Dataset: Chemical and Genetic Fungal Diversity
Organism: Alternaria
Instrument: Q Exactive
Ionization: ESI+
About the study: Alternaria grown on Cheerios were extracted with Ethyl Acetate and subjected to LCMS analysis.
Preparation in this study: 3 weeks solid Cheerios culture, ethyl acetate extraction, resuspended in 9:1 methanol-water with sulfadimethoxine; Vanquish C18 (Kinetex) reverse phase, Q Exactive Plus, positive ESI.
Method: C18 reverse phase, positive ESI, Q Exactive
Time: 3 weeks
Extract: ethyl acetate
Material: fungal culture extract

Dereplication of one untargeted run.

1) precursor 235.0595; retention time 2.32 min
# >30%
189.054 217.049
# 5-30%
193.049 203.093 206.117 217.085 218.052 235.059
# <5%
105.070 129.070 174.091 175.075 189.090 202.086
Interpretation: Ion C12H11O5+, likely [M+H]+ of C12H10O5; structure open. Estimated probability 0.90.
Peak formulas, by exact mass: 129.070 = C10H9+; 189.054 = C11H9O3+ loss of CH2O2; 193.049 = C10H9O4+ loss of C2H2O; 217.049 = C12H9O4+ loss of H2O; 235.059 = C12H11O5+ precursor
Structure candidates for C12H10O5 [M+H]+, most likely first: Cc1cc(=O)c2c(CC(=O)O)cc(O)cc2o1 (12%); Anhydrobrazilic Acid, COc1ccc2c(=O)c(CC(=O)O)coc2c1 (8%); 6-acetyl-5,7-dihydroxy-2-methylchromen-4-one, CC(=O)c1c(O)cc2oc(C)cc(=O)c2c1O (4%); none of these (76%)

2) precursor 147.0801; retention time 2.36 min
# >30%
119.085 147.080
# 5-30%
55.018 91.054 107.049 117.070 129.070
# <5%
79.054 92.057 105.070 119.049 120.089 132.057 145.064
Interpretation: The ion is C10H11O+. Estimated probability 1.00.
Peak formulas, by exact mass: 55.018 = C3H3O+ loss of C7H8; 91.054 = C7H7+ loss of C3H4O; 105.070 = C8H9+ loss of C2H2O; 107.049 = C7H7O+ loss of C3H4; 117.070 = C9H9+ loss of CH2O; 119.049 = C8H7O+ loss of C2H4; 119.085 = C9H11+ loss of CO; 129.070 = C10H9+ loss of H2O; 132.057 = C9H8O+•; 147.080 = C10H11O+ precursor

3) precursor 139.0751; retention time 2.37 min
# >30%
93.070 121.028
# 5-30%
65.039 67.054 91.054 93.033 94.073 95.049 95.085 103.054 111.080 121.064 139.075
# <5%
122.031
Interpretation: The ion is C8H11O2+. Estimated probability 1.00.
Peak formulas, by exact mass: 65.039 = C5H5+ loss of C3H6O2; 67.054 = C5H7+ loss of C3H4O2; 91.054 = C7H7+ loss of CH4O2; 93.033 = C6H5O+ loss of C2H6O; 93.070 = C7H9+ loss of CH2O2; 95.049 = C6H7O+ loss of C2H4O; 95.085 = C7H11+ loss of CO2; 103.054 = C8H7+ loss of 2 H2O; 111.080 = C7H11O+ loss of CO; 121.064 = C8H9O+ loss of H2O; 139.075 = C8H11O2+ precursor

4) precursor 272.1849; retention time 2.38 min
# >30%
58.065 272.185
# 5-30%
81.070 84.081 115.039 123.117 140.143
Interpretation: Ion C14H26NO4+, likely [M+H]+ of C14H25NO4; structure open. Likely class: Fatty Acyls. Estimated probability 0.96.
Peak formulas, by exact mass: 58.065 = C3H8N+; 81.070 = C6H9+; 84.081 = C5H10N+; 115.039 = C5H7O3+; 123.117 = C9H15+; 140.143 = C9H18N+; 272.185 = C14H26NO4+ precursor
Structure candidates for C14H25NO4 [M+H]+, most likely first: COC(=O)CCC(=O)OC1CC(C)(C)NC(C)(C)C1 (25%); CC1(C)CC(OC(=O)CCCC(=O)O)CC(C)(C)N1 (23%); CC(CC(=O)OC1CC(C)(C)NC(C)(C)C1)C(=O)O (4%); none of these (48%)

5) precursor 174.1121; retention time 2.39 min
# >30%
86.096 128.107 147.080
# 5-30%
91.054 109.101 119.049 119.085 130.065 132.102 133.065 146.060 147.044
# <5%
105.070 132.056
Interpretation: Ion C8H16NO3+, likely [M+H]+ of C8H15NO3; structure open. Estimated probability 0.93.
Peak formulas, by exact mass: 86.096 = C5H12N+ loss of C3H4O3; 91.054 = C7H7+ loss of CH9NO3; 128.107 = C7H14NO+ loss of CH2O2; 132.102 = C6H14NO2+ loss of C2H2O
Structure candidates for C8H15NO3 [M+H]+, most likely first: N-acetyl-l-leucine, CC(=O)NC(CC(C)C)C(=O)O (7%); N-Acetyl-allo-isoleucine, CCC(C)C(NC(C)=O)C(=O)O (7%); N-acetyl-d-norleucine, CCCCC(NC(C)=O)C(=O)O (4%); none of these (82%)

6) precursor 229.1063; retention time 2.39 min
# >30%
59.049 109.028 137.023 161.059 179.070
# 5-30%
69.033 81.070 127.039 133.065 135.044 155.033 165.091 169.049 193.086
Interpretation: Ion C11H17O5+, likely [M+H]+ of C11H16O5; structure open. Estimated probability 0.98.
Peak formulas, by exact mass: 59.049 = C3H7O+; 69.033 = C4H5O+; 81.070 = C6H9+; 109.028 = C6H5O2+; 127.039 = C6H7O3+; 133.065 = C9H9O+ loss of C2H8O4; 135.044 = C8H7O2+ loss of C3H10O3; 155.033 = C7H7O4+ loss of C4H10O; 161.059 = C10H9O2+ loss of CH8O3; 165.091 = C10H13O2+ loss of CH2O2 + H2O; 169.049 = C8H9O4+ loss of C3H8O; 179.070 = C10H11O3+ loss of CH6O2; 193.086 = C11H13O3+ loss of 2 H2O

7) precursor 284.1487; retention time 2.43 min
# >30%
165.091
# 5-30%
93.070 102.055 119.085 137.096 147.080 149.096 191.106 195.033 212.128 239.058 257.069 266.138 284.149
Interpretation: The ion is C14H22NO5+. Estimated probability 0.94.
Peak formulas, by exact mass: 93.070 = C7H9+; 102.055 = C4H8NO2+; 119.085 = C9H11+; 137.096 = C9H13O+; 147.080 = C10H11O+; 149.096 = C10H13O+; 165.091 = C10H13O2+; 191.106 = C12H15O2+ loss of C2H7NO3; 212.128 = C11H18NO3+ loss of C3H4O2; 266.138 = C14H20NO4+ loss of H2O; 284.149 = C14H22NO5+ precursor

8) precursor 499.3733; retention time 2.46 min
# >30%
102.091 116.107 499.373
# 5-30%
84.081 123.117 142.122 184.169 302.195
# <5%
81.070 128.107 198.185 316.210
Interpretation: Ion C27H51N2O6+, likely [M+H]+ of C27H50N2O6; structure open. Estimated probability 0.97.
Peak formulas, by exact mass: 81.070 = C6H9+; 84.081 = C5H10N+; 102.091 = C5H12NO+; 116.107 = C6H14NO+; 123.117 = C9H15+; 142.122 = C8H16NO+; 184.169 = C11H22NO+; 302.195 = C15H28NO5+; 499.373 = C27H51N2O6+ precursor

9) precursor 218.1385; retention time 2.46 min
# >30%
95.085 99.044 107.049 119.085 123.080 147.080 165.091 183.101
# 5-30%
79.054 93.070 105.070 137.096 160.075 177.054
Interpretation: Ion C10H20NO4+, likely [M+NH4]+ of C10H16O4; structure open. Estimated probability 0.95.
Peak formulas, by exact mass: 79.054 = C6H7+; 93.070 = C7H9+; 95.085 = C7H11+; 99.044 = C5H7O2+; 105.070 = C8H9+; 107.049 = C7H7O+; 119.085 = C9H11+ loss of CH9NO4; 123.080 = C8H11O+ loss of C2H9NO3; 137.096 = C9H13O+ loss of CH7NO3; 147.080 = C10H11O+ loss of H9NO3; 165.091 = C10H13O2+ loss of 2 H2O + NH3; 183.101 = C10H15O3+ loss of H2O + NH3

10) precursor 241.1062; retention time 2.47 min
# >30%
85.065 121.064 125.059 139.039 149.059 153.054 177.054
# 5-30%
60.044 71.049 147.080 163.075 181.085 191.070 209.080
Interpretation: Ion C12H17O5+, likely [M+H]+ of C12H16O5; structure open. Estimated probability 0.79.
Peak formulas, by exact mass: 71.049 = C4H7O+; 85.065 = C5H9O+; 121.064 = C8H9O+; 125.059 = C7H9O2+; 139.039 = C7H7O3+; 147.080 = C10H11O+ loss of C2H6O4; 149.059 = C9H9O2+ loss of C3H8O3; 153.054 = C8H9O3+ loss of C4H8O2; 163.075 = C10H11O2+ loss of C2H6O3; 177.054 = C10H9O3+ loss of C2H8O2; 181.085 = C10H13O3+ loss of C2H4O2; 191.070 = C11H11O3+ loss of CH6O2; 209.080 = C11H13O4+ loss of CH4O

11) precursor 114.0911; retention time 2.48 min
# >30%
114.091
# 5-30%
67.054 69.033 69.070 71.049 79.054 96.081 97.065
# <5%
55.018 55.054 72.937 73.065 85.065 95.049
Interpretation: The ion is C6H12NO+. Estimated probability 1.00.
Peak formulas, by exact mass: 55.018 = C3H3O+ loss of C3H9N; 55.054 = C4H7+ loss of C2H5NO; 67.054 = C5H7+ loss of CH5NO; 69.033 = C4H5O+ loss of C2H7N; 69.070 = C5H9+ loss of CH3NO; 71.049 = C4H7O+ loss of C2H5N; 73.065 = C4H9O+ loss of C2H3N; 79.054 = C6H7+ loss of H2O + NH3; 85.065 = C5H9O+ loss of CH3N; 96.081 = C6H10N+ loss of H2O; 97.065 = C6H9O+ loss of NH3; 114.091 = C6H12NO+ precursor

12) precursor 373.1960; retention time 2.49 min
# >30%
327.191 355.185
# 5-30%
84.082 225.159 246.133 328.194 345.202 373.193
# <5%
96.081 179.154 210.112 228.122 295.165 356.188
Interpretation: Ion C17H29N2O7+, likely [M+H]+ of C17H28N2O7; structure open. Estimated probability 0.94.
Peak formulas, by exact mass: 84.082 = C5H10N+; 179.154 = C11H19N2+; 210.112 = C11H16NO3+; 225.159 = C12H21N2O2+; 228.122 = C11H18NO4+; 246.133 = C11H20NO5+; 295.165 = C15H23N2O4+ loss of C2H6O3; 327.191 = C16H27N2O5+ loss of CH2O2; 345.202 = C16H29N2O6+ loss of CO; 355.185 = C17H27N2O6+ loss of H2O; 373.193 = C17H29N2O7+ precursor

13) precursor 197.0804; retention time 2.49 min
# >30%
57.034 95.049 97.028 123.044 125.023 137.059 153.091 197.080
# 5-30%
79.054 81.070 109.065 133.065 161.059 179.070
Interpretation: The ion is C10H13O4+. Estimated probability 1.00.
Peak formulas, by exact mass: 57.034 = C3H5O+; 79.054 = C6H7+; 81.070 = C6H9+; 95.049 = C6H7O+; 97.028 = C5H5O2+; 109.065 = C7H9O+ loss of C3H4O3; 123.044 = C7H7O2+ loss of C3H6O2; 125.023 = C6H5O3+ loss of C4H8O; 133.065 = C9H9O+ loss of CH2O2 + H2O; 137.059 = C8H9O2+ loss of C2H4O2; 153.091 = C9H13O2+ loss of CO2; 161.059 = C10H9O2+ loss of 2 H2O; 179.070 = C10H11O3+ loss of H2O; 197.080 = C10H13O4+ precursor

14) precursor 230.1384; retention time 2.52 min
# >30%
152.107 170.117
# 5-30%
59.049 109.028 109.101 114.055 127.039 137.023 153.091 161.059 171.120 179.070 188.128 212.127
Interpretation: The ion is C11H20NO4+. Estimated probability 1.00.
Peak formulas, by exact mass: 59.049 = C3H7O+; 109.028 = C6H5O2+; 109.101 = C8H13+; 114.055 = C5H8NO2+; 127.039 = C6H7O3+; 152.107 = C9H14NO+ loss of C2H6O3; 153.091 = C9H13O2+ loss of C2H7NO2; 170.117 = C9H16NO2+ loss of C2H4O2; 188.128 = C9H18NO3+ loss of C2H2O; 212.127 = C11H18NO3+ loss of H2O

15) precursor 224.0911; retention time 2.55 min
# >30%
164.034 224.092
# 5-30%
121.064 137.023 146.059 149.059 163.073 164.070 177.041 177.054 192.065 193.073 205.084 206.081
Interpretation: The ion is C11H14NO4+. Estimated probability 0.98.
Peak formulas, by exact mass: 121.064 = C8H9O+; 137.023 = C7H5O3+ loss of C4H9NO; 146.059 = C9H8NO+ loss of C2H6O3; 149.059 = C9H9O2+ loss of C2H5NO2; 164.034 = C8H6NO3+ loss of C3H8O; 164.070 = C9H10NO2+ loss of C2H4O2; 177.041 = C9H7NO3+•; 177.054 = C10H9O3+ loss of CH5NO; 192.065 = C10H10NO3+ loss of CH4O; 193.073 = C10H11NO3+•; 206.081 = C11H12NO3+ loss of H2O; 224.092 = C11H14NO4+ precursor

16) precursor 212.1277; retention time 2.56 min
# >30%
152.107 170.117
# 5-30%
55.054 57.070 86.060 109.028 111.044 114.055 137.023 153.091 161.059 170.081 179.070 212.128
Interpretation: The ion is C11H18NO3+. Estimated probability 1.00.
Peak formulas, by exact mass: 55.054 = C4H7+; 57.070 = C4H9+; 86.060 = C4H8NO+; 109.028 = C6H5O2+; 111.044 = C6H7O2+; 114.055 = C5H8NO2+ loss of C6H10O; 152.107 = C9H14NO+ loss of C2H4O2; 153.091 = C9H13O2+ loss of C2H5NO; 170.081 = C8H12NO3+ loss of C3H6; 170.117 = C9H16NO2+ loss of C2H2O; 212.128 = C11H18NO3+ precursor

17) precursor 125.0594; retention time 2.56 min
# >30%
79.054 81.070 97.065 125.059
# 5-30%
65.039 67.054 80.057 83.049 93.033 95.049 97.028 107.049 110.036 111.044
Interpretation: The ion is C7H9O2+. Estimated probability 1.00.
Peak formulas, by exact mass: 65.039 = C5H5+ loss of C2H4O2; 67.054 = C5H7+ loss of C2H2O2; 79.054 = C6H7+ loss of CH2O2; 81.070 = C6H9+ loss of CO2; 83.049 = C5H7O+ loss of C2H2O; 93.033 = C6H5O+ loss of CH4O; 95.049 = C6H7O+ loss of CH2O; 97.028 = C5H5O2+ loss of C2H4; 97.065 = C6H9O+ loss of CO; 107.049 = C7H7O+ loss of H2O; 111.044 = C6H7O2+ loss of CH2; 125.059 = C7H9O2+ precursor

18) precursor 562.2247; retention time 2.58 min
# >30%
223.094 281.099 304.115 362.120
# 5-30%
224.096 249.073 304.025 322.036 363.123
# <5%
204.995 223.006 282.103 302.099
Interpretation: No annotation.

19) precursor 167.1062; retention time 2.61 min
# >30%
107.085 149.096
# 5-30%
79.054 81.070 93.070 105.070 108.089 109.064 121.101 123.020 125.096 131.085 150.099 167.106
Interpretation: The ion is C10H15O2+. Estimated probability 1.00.
Peak formulas, by exact mass: 79.054 = C6H7+ loss of C4H8O2; 81.070 = C6H9+ loss of C4H6O2; 93.070 = C7H9+ loss of C3H6O2; 105.070 = C8H9+ loss of C2H6O2; 107.085 = C8H11+ loss of C2H4O2; 109.064 = C7H9O+ loss of C3H6O; 125.096 = C8H13O+ loss of C2H2O; 131.085 = C10H11+ loss of 2 H2O; 149.096 = C10H13O+ loss of H2O; 167.106 = C10H15O2+ precursor

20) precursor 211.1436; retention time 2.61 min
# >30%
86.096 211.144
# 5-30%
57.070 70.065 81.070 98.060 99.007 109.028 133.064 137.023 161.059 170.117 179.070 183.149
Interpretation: The ion is C11H19N2O2+. Likely class: Carboxylic acids and derivatives. Estimated probability 0.99.
Peak formulas, by exact mass: 57.070 = C4H9+; 70.065 = C4H8N+; 81.070 = C6H9+; 86.096 = C5H12N+; 98.060 = C5H8NO+; 109.028 = C6H5O2+; 133.064 = C9H9O+ loss of C2H10N2O; 170.117 = C9H16NO2+ loss of C2H3N; 183.149 = C10H19N2O+ loss of CO; 211.144 = C11H19N2O2+ precursor
Structure candidates for C11H18N2O2 [M+H]+, most likely first: Cyclo(proline-leucine), CC(C)CC1NC(=O)C2CCCN2C1=O (26%); none of these (74%)

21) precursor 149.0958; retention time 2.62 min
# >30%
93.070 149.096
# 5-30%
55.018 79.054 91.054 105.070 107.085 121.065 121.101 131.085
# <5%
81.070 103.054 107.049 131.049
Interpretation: The ion is C10H13O+. Estimated probability 1.00.
Peak formulas, by exact mass: 55.018 = C3H3O+ loss of C7H10; 79.054 = C6H7+ loss of C4H6O; 81.070 = C6H9+ loss of C4H4O; 91.054 = C7H7+ loss of C3H6O; 93.070 = C7H9+ loss of C3H4O; 103.054 = C8H7+ loss of C2H6O; 105.070 = C8H9+ loss of C2H4O; 107.049 = C7H7O+ loss of C3H6; 107.085 = C8H11+ loss of C2H2O; 121.065 = C8H9O+ loss of C2H4; 131.085 = C10H11+ loss of H2O; 149.096 = C10H13O+ precursor

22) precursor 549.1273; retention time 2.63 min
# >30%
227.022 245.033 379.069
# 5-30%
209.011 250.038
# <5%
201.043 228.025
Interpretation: No confident match or formula.

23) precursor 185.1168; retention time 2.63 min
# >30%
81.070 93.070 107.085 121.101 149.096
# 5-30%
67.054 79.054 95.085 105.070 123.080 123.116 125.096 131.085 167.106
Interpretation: Ion C10H17O3+, likely [M+H]+ of C10H16O3; structure open. Estimated probability 0.90.
Peak formulas, by exact mass: 67.054 = C5H7+; 79.054 = C6H7+; 81.070 = C6H9+; 93.070 = C7H9+ loss of C3H8O3; 95.085 = C7H11+ loss of C3H6O3; 105.070 = C8H9+ loss of C2H8O3; 107.085 = C8H11+ loss of C2H6O3; 123.080 = C8H11O+ loss of C2H6O2; 123.116 = C9H15+ loss of CH2O3; 125.096 = C8H13O+ loss of C2H4O2; 131.085 = C10H11+ loss of 3 H2O; 149.096 = C10H13O+ loss of 2 H2O; 167.106 = C10H15O2+ loss of H2O

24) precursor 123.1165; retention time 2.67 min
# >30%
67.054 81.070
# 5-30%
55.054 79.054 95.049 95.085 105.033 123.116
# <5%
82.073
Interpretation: The ion is C9H15+. Estimated probability 1.00. Co-elutes with 23, which gives this ion as a fragment: possibly formed in the source.
Peak formulas, by exact mass: 55.054 = C4H7+ loss of C5H8; 67.054 = C5H7+ loss of C4H8; 79.054 = C6H7+ loss of C3H8; 81.070 = C6H9+ loss of C3H6; 95.085 = C7H11+ loss of C2H4; 123.116 = C9H15+ precursor

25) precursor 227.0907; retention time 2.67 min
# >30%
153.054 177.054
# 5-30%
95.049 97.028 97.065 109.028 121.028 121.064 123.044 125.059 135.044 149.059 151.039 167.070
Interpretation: Ion C11H15O5+, likely [M+H]+ of C11H14O5; structure open. Estimated probability 0.82.
Peak formulas, by exact mass: 95.049 = C6H7O+; 97.028 = C5H5O2+; 97.065 = C6H9O+; 109.028 = C6H5O2+; 121.028 = C7H5O2+; 121.064 = C8H9O+; 123.044 = C7H7O2+; 125.059 = C7H9O2+; 135.044 = C8H7O2+ loss of C3H8O3; 149.059 = C9H9O2+ loss of C2H6O3; 151.039 = C8H7O3+ loss of C3H8O2; 153.054 = C8H9O3+ loss of C3H6O2; 167.070 = C9H11O3+ loss of C2H4O2; 177.054 = C10H9O3+ loss of CH6O2
Structure candidates for C11H14O5 [M+H]+, most likely first: Sarracenin, COC(=O)C1=COC2OC3CC1C2C(C)O3 (18%); COC(=O)C1=COC(C)C2COC(=O)CC12 (6%); COC(=O)C1=COC2OC3OC(C)CC2C13 (4%); none of these (72%)

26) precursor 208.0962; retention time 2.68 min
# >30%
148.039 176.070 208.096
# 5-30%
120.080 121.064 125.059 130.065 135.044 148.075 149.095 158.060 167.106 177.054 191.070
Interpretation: The ion is C11H14NO3+. Estimated probability 1.00.
Peak formulas, by exact mass: 120.080 = C8H10N+ loss of C3H4O3; 121.064 = C8H9O+ loss of C3H5NO2; 125.059 = C7H9O2+ loss of C4H5NO; 130.065 = C9H8N+ loss of C2H6O3; 135.044 = C8H7O2+ loss of C3H7NO; 148.039 = C8H6NO2+ loss of C3H8O; 148.075 = C9H10NO+ loss of C2H4O2; 149.095 = C10H13O+ loss of CHNO2; 158.060 = C10H8NO+ loss of CH6O2; 176.070 = C10H10NO2+ loss of CH4O; 177.054 = C10H9O3+ loss of CH5N; 191.070 = C11H11O3+ loss of NH3; 208.096 = C11H14NO3+ precursor

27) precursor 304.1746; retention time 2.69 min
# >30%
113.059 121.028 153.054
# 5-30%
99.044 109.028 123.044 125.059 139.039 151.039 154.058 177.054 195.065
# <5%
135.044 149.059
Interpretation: Ion C14H26NO6+, likely [M+NH4]+ of C14H22O6; structure open. Estimated probability 0.98.
Peak formulas, by exact mass: 99.044 = C5H7O2+; 109.028 = C6H5O2+; 113.059 = C6H9O2+; 121.028 = C7H5O2+; 123.044 = C7H7O2+; 125.059 = C7H9O2+; 135.044 = C8H7O2+; 139.039 = C7H7O3+; 149.059 = C9H9O2+; 151.039 = C8H7O3+; 153.054 = C8H9O3+

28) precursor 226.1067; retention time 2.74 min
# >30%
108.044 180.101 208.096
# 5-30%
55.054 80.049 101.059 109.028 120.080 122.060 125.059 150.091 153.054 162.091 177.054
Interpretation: Ion C11H16NO4+, likely [M+H]+ of C11H15NO4; structure open. Estimated probability 0.96.
Peak formulas, by exact mass: 55.054 = C4H7+; 80.049 = C5H6N+; 101.059 = C5H9O2+; 108.044 = C6H6NO+; 109.028 = C6H5O2+; 120.080 = C8H10N+; 122.060 = C7H8NO+; 125.059 = C7H9O2+; 150.091 = C9H12NO+ loss of C2H4O3; 153.054 = C8H9O3+ loss of C3H7NO; 162.091 = C10H12NO+ loss of CH2O2 + H2O; 177.054 = C10H9O3+ loss of CH7NO; 180.101 = C10H14NO2+ loss of CH2O2; 208.096 = C11H14NO3+ loss of H2O
Structure candidates for C11H15NO4 [M+H]+, most likely first: 5-[2-formyl-5-(hydroxymethyl)pyrrol-1-yl]pentanoic acid, O=Cc1ccc(CO)n1CCCCC(=O)O (in silico) (11%); none of these (89%)

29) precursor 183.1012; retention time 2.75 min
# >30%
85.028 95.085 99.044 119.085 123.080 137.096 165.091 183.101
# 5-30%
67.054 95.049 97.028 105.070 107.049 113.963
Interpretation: The ion is C10H15O3+. Estimated probability 1.00.
Peak formulas, by exact mass: 67.054 = C5H7+; 85.028 = C4H5O2+ loss of C6H10O; 95.049 = C6H7O+ loss of C4H8O2; 95.085 = C7H11+ loss of C3H4O3; 97.028 = C5H5O2+ loss of C5H10O; 99.044 = C5H7O2+ loss of C5H8O; 105.070 = C8H9+ loss of C2H6O3; 107.049 = C7H7O+ loss of C3H8O2; 119.085 = C9H11+ loss of CH2O2 + H2O; 123.080 = C8H11O+ loss of C2H4O2; 137.096 = C9H13O+ loss of CH2O2; 165.091 = C10H13O2+ loss of H2O; 183.101 = C10H15O3+ precursor

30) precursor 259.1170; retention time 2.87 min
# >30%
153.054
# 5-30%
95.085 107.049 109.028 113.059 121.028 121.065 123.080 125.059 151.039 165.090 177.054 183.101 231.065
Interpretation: Ion C12H19O6+, likely [M+H]+ of C12H18O6; structure open. Estimated probability 0.90.
Peak formulas, by exact mass: 95.085 = C7H11+; 107.049 = C7H7O+; 109.028 = C6H5O2+; 113.059 = C6H9O2+; 121.028 = C7H5O2+; 121.065 = C8H9O+; 123.080 = C8H11O+; 125.059 = C7H9O2+; 153.054 = C8H9O3+; 165.090 = C10H13O2+ loss of C2H6O4; 177.054 = C10H9O3+ loss of C2H10O3; 183.101 = C10H15O3+ loss of C2H4O3
Structure candidates for C12H18O6 [M+H]+, most likely first: COC(=O)C1=COC(C)C2C1C(O)C(O)C2(C)O (8%); COC(=O)C1=COC(O)C2C(C)OC(OC)CC12 (in silico) (6%); Murranolide A, COC(CC1(OC)C=CC(=O)O1)C1OC1C(C)O (4%); none of these (82%)
